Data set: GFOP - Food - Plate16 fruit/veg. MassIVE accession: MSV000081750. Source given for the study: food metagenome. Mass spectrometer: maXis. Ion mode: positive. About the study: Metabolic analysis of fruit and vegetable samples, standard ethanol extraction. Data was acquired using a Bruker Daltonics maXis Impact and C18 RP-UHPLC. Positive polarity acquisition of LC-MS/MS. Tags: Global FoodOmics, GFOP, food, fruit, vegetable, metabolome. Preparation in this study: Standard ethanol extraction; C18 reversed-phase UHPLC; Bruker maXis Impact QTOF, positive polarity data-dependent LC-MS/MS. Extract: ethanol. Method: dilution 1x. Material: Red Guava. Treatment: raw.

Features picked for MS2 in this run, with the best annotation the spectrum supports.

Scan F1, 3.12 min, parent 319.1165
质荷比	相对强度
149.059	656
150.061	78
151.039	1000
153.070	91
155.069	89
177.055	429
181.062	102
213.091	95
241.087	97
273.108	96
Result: Likely formula C17H18O6 ([M+H]+, ion C17H19O6+). Estimated probability 0.97.
Chance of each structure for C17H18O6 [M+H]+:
- COc1cc(C(=O)C(CO)c2ccc(O)c(OC)c2)ccc1O (41%)
- Erone, COc1cc(C(=O)C(CO)Oc2ccccc2OC)ccc1O (18%)
- COc1ccc(C(=O)C(O)Cc2ccc(O)c(OC)c2)c(O)c1 (7%)
- COc1ccc(O)c(C(=O)C(CO)c2ccc(OC)c(O)c2)c1 (4%)
- none of these (30%)
Peaks:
- 241.087 C15H13O3+ (loss of C2H6O3)
- 213.091 C14H13O2+ (loss of C3H6O4)
- 177.055 C10H9O3+ (loss of C7H10O3)
- 155.069 C8H11O3+ (loss of C9H8O3)
- 153.070 C12H9+ (loss of C5H10O6)
- 151.039 C8H7O3+ (loss of C9H12O3)
- 149.059 C9H9O2+ (loss of C8H10O4)

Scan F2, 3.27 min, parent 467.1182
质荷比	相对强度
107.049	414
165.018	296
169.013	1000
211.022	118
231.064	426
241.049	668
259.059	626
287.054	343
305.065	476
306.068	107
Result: Likely formula C21H22O12 ([M+H]+, ion C21H23O12+). Likely class: Flavonoids. Estimated probability 1.00.
Peaks:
- 305.065 C15H13O7+ (loss of C6H10O5)
- 287.054 C15H11O6+ (loss of C6H12O6)
- 259.059 C14H11O5+
- 241.049 C14H9O4+
- 231.064 C13H11O4+
- 169.013 C7H5O5+
- 165.018 C8H5O4+
- 107.049 C7H7O+

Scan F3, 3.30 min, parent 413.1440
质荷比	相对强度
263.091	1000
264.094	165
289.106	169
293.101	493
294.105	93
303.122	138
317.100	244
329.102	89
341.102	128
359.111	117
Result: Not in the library, but it fragments like Isobiflorin (Cc1cc(=O)c2c(O)cc(O)c(C3OC(CO)C(O)C(O)C3O)c2o1) offset by +58.0419 = +C3H6O. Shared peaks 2, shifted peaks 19. Likely C19H24O10, observed as [M+H]+. Treat the relationship as a lead only.
Peaks:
- 359.111 C19H19O7+ (loss of 3 H2O)
- 317.100 C17H17O6+ (loss of C2H8O4)
- 303.122 C17H19O5+ (loss of C2H6O5)
- 293.101 C15H17O6+ (loss of C4H8O4)
- 289.106 C16H17O5+ (loss of C3H8O5)
- 263.091 C14H15O5+ (loss of C5H10O5)

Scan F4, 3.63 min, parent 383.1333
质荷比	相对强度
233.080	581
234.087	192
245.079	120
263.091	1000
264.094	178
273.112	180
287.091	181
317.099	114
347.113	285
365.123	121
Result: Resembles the [M+H]+ spectrum of Isobiflorin (Cc1cc(=O)c2c(O)cc(O)c(C3OC(CO)C(O)C(O)C3O)c2o1, m/z 355.1024); the precursor differs by +C2H4. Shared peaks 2, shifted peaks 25. Formula C18H22O9, [M+H]+. The scaffold is a hypothesis.
Peaks:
- 365.123 C18H21O8+ (loss of H2O)
- 347.113 C18H19O7+ (loss of 2 H2O)
- 287.091 C16H15O5+ (loss of C2H8O4)
- 273.112 C16H17O4+ (loss of C2H6O5)
- 263.091 C14H15O5+ (loss of C4H8O4)
- 245.079 C14H13O4+ (loss of C4H10O5)
- 234.087 C13H14O4+•
- 233.080 C13H13O4+ (loss of C5H10O5)

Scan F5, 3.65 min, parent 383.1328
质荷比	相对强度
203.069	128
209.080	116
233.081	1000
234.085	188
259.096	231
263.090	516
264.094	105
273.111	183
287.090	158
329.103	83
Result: Likely formula C18H22O9 ([M+H]+, ion C18H23O9+). Likely class: Organooxygen compounds. Estimated probability 0.97.
Chance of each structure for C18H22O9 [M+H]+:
- CC(C)c1cc(=O)c2c(O)cc(O)c(C3OC(CO)C(O)C(O)C3O)c2o1 (10%)
- CC(C)c1cc(=O)c2c(O)c(C3OC(CO)C(O)C(O)C3O)c(O)cc2o1 (4%)
- none of these (86%)
Peaks:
- 329.103 C18H17O6+ (loss of 3 H2O)
- 287.090 C16H15O5+ (loss of C2H8O4)
- 273.111 C16H17O4+ (loss of C2H6O5)
- 263.090 C14H15O5+ (loss of C4H8O4)
- 259.096 C15H15O4+ (loss of C3H8O5)
- 233.081 C13H13O4+ (loss of C5H10O5)
- 209.080 C11H13O4+ (loss of C7H10O5)

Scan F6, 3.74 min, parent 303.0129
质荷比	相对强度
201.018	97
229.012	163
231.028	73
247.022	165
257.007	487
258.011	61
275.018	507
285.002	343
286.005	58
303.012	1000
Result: Level 2: Ellagic acid | C14H6O8 | [M+H]+ | O=c1oc2c(O)c(O)cc3c(=O)oc4c(O)c(O)cc1c4c23. (Phenylpropanoids and polyketides > Tannins).
Peaks:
- 303.012 C14H7O8+ precursor
- 275.018 C13H7O7+ (loss of CO)
- 231.028 C12H7O5+ (loss of C2O3)

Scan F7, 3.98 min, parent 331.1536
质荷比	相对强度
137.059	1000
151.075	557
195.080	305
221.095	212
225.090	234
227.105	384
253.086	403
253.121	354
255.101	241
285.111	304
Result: Ion formula C19H23O5+; adduct and structure open. Estimated probability 1.00.
Peaks:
- 285.111 C17H17O4+ (loss of C2H6O)
- 255.101 C16H15O3+ (loss of C3H8O2)
- 253.121 C17H17O2+ (loss of C2H6O3)
- 253.086 C16H13O3+ (loss of C3H10O2)
- 225.090 C15H13O2+ (loss of C4H10O3)
- 221.095 C16H13O+ (loss of C3H10O4)
- 195.080 C14H11O+ (loss of C5H12O4)
- 151.075 C9H11O2+ (loss of C10H12O3)
- 137.059 C8H9O2+ (loss of C11H14O3)

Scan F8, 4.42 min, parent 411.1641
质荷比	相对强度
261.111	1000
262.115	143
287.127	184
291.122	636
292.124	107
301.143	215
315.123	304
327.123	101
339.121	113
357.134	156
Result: Likely formula C20H26O9 ([M+H]+, ion C20H27O9+). Estimated probability 1.00.
Chance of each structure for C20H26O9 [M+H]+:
- CCC(C)c1cc(=O)c2c(O)c(C3OC(CO)C(O)C(O)C3O)c(OC)cc2o1 (in silico) (12%)
- COc1cc2oc(CC(C)O)cc(=O)c2c(C)c1C1OC(CO)C(O)C(O)C1O (3%)
- none of these (85%)
Peaks:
- 357.134 C20H21O6+ (loss of 3 H2O)
- 339.121 C20H19O5+ (loss of H8O4)
- 327.123 C19H19O5+ (loss of CH8O4)
- 315.123 C18H19O5+ (loss of C2H8O4)
- 301.143 C18H21O4+ (loss of C2H6O5)
- 291.122 C16H19O5+ (loss of C4H8O4)
- 287.127 C17H19O4+ (loss of C3H8O5)
- 261.111 C15H17O4+ (loss of C5H10O5)

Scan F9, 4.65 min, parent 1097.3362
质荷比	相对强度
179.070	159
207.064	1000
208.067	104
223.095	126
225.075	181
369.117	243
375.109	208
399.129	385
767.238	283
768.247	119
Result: Unknown.

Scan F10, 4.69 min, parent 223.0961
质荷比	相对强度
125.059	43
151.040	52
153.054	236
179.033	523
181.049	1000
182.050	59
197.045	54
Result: Likely formula C12H14O4 ([M+H]+, ion C12H15O4+). Estimated probability 0.98.
Peaks:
- 181.049 C9H9O4+ (loss of C3H6)
- 179.033 C9H7O4+ (loss of C3H8)
- 153.054 C8H9O3+ (loss of C4H6O)
- 125.059 C7H9O2+ (loss of C5H6O2)

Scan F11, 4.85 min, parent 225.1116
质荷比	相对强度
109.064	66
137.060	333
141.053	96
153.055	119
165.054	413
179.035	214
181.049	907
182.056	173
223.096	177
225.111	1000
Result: Likely formula C12H16O4 ([M+H]+, ion C12H17O4+). Likely class: Organooxygen compounds. Estimated probability 0.98.
Peaks:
- 225.111 C12H17O4+ precursor
- 181.049 C9H9O4+ (loss of C3H8)
- 165.054 C9H9O3+ (loss of C3H8O)
- 153.055 C8H9O3+ (loss of C4H8O)
- 137.060 C8H9O2+ (loss of C4H8O2)
- 109.064 C7H9O+ (loss of C5H8O3)

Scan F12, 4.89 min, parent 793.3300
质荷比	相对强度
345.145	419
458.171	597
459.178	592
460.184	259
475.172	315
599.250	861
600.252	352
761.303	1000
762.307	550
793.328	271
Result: Likely formula C40H48N4O13 ([M+H]+, ion C40H49N4O13+). Likely class: Tetrapyrroles and derivatives. Estimated probability 0.97.
Peaks:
- 793.328 C40H49N4O13+ precursor
- 762.307 C39H46N4O12+•
- 761.303 C39H45N4O12+ (loss of CH4O)
- 475.172 C23H27N2O9+
- 458.171 C26H24N3O5+
- 345.145 C18H21N2O5+

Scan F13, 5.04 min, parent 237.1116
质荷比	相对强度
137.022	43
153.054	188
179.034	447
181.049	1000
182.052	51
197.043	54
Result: Likely formula C13H16O4 ([M+H]+, ion C13H17O4+). Likely class: Organooxygen compounds. Estimated probability 0.99.
Chance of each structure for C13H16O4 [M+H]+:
- CC(C)=CCc1c(O)c(C)c(O)c(C=O)c1O (in silico) (20%)
- 2,4-dihydroxy-6-methoxy-3-(3-methylbut-2-enyl)benzaldehyde, COc1cc(O)c(CC=C(C)C)c(O)c1C=O (5%)
- none of these (75%)
Peaks:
- 181.049 C9H9O4+ (loss of C4H8)
- 179.034 C9H7O4+ (loss of C4H10)
- 153.054 C8H9O3+ (loss of C5H8O)
- 137.022 C7H5O3+ (loss of C6H12O)

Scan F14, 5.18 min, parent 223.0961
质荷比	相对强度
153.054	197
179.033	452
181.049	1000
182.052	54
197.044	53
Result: Ion formula C12H15O4+; adduct and structure open. Estimated probability 1.00.
Peaks:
- 181.049 C9H9O4+ (loss of C3H6)
- 179.033 C9H7O4+ (loss of C3H8)
- 153.054 C8H9O3+ (loss of C4H6O)

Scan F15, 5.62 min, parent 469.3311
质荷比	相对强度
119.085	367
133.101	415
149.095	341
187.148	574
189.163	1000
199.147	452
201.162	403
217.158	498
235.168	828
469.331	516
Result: Level 3: related to the [M+H-H2O]+ ion of 3-Hydroxy-11-ursen-28,13-olide, CC1CCC23CCC4(C)C5(C)CCC6C(C)(C)C(O)CCC6(C)C5C=CC4(OC2=O)C3C1C, with +O2 (+31.9898 Da). 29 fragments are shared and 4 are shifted. Ion formula C30H45O4+. The link is tentative.
Peaks:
- 469.331 C30H45O4+ precursor
- 235.168 C15H23O2+
- 201.162 C15H21+
- 199.147 C15H19+
- 189.163 C14H21+
- 187.148 C14H19+
- 133.101 C10H13+
- 119.085 C9H11+

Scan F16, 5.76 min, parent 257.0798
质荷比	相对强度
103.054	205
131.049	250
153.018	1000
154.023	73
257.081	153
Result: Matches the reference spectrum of Pinocembrin. Formula C15H12O4, ion [M+H]+, structure c1(C2CC(=O)c3c(O)cc(O)cc3O2)ccccc1. Belongs to Phenylpropanoids and polyketides / Flavonoids.
Peaks:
- 257.081 C15H13O4+ precursor
- 153.018 C7H5O4+ (loss of C8H8)
- 131.049 C9H7O+ (loss of C6H6O3)
- 103.054 C8H7+ (loss of C7H6O4)

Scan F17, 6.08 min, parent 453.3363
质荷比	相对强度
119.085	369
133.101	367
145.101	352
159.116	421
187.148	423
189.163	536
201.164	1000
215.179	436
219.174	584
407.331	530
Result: Ion formula C30H45O3+; adduct and structure open. Likely class: Prenol lipids. Estimated probability 1.00.
Peaks:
- 407.331 C29H43O+ (loss of CH2O2)
- 219.174 C15H23O+
- 215.179 C16H23+
- 201.164 C15H21+
- 189.163 C14H21+
- 187.148 C14H19+
- 159.116 C12H15+
- 145.101 C11H13+
- 133.101 C10H13+
- 119.085 C9H11+

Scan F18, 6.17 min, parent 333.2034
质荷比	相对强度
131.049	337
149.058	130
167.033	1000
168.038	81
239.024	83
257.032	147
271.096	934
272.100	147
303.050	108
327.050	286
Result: No annotation.

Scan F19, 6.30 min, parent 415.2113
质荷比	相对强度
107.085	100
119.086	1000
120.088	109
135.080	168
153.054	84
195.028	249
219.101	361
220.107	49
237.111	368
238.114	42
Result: Ion formula probably C24H31O6+. Estimated probability 0.88.
Peaks:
- 237.111 C13H17O4+ (loss of C11H14O2)
- 219.101 C13H15O3+ (loss of C11H16O3)
- 195.028 C9H7O5+
- 153.054 C8H9O3+
- 135.080 C9H11O+
- 119.086 C9H11+
- 107.085 C8H11+

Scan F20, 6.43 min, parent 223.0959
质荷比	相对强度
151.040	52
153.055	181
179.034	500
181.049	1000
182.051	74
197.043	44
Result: Ion formula C12H15O4+; adduct and structure open. Estimated probability 1.00.
Peaks:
- 181.049 C9H9O4+ (loss of C3H6)
- 179.034 C9H7O4+ (loss of C3H8)
- 153.055 C8H9O3+ (loss of C4H6O)
